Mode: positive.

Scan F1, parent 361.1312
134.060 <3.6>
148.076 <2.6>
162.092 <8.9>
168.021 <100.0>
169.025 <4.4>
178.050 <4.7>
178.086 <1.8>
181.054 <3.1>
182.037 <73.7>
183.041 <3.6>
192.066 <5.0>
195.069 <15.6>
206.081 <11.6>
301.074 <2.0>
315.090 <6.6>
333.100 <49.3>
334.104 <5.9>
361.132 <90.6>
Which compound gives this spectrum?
Likely formula C19H21ClN2O3 ([M+H]+, ion C19H22ClN2O3+). Class: Benzene and substituted derivatives. Confidence 0.93. Elutes at 21.9 min.
Ranked candidates for C19H21ClN2O3 [M+H]+: CCOC(=O)c1ccc(N(C)C(=O)c2ccc(N(C)C)c(Cl)c2)cc1 (in silico) (0.16); other (0.84)
Annotated peaks: 162.092 C10H12NO+; 168.021 C8H7ClNO+; 178.050 C9H8NO3+; 182.037 C9H9ClNO+; 192.066 C10H10NO3+; 195.069 C10H12ClN2+; 206.081 C11H12NO3+; 361.132 C19H22ClN2O3+ (precursor)

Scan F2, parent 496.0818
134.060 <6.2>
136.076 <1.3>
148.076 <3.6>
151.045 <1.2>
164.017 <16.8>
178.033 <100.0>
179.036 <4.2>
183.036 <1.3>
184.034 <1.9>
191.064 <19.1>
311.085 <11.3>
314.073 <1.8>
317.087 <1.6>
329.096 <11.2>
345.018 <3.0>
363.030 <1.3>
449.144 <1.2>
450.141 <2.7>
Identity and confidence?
Level 4: C18H13F3N7O7+. Elutes at 21.9 min.
Annotated peaks: 134.060 C8H8NO+

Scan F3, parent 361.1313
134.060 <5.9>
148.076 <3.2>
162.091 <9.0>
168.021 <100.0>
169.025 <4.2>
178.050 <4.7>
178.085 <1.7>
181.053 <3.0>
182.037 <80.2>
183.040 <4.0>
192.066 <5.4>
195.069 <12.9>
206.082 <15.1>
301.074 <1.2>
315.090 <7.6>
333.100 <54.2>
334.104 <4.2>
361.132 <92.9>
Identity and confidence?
Likely formula C19H21ClN2O3 ([M+H]+, ion C19H22ClN2O3+). Class: Benzene and substituted derivatives. Confidence 0.93. Elutes at 21.9 min.
Ranked candidates for C19H21ClN2O3 [M+H]+: CCOC(=O)c1ccc(N(C)C(=O)c2ccc(N(C)C)c(Cl)c2)cc1 (in silico) (0.16); other (0.84)
Annotated peaks: 134.060 C8H8NO+; 162.091 C10H12NO+; 168.021 C8H7ClNO+; 178.050 C9H8NO3+; 182.037 C9H9ClNO+; 192.066 C10H10NO3+; 195.069 C10H12ClN2+; 206.082 C11H12NO3+; 361.132 C19H22ClN2O3+ (precursor)

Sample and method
Source given for the study: environmental samples
Method: hydroxyl derivatization
Dataset: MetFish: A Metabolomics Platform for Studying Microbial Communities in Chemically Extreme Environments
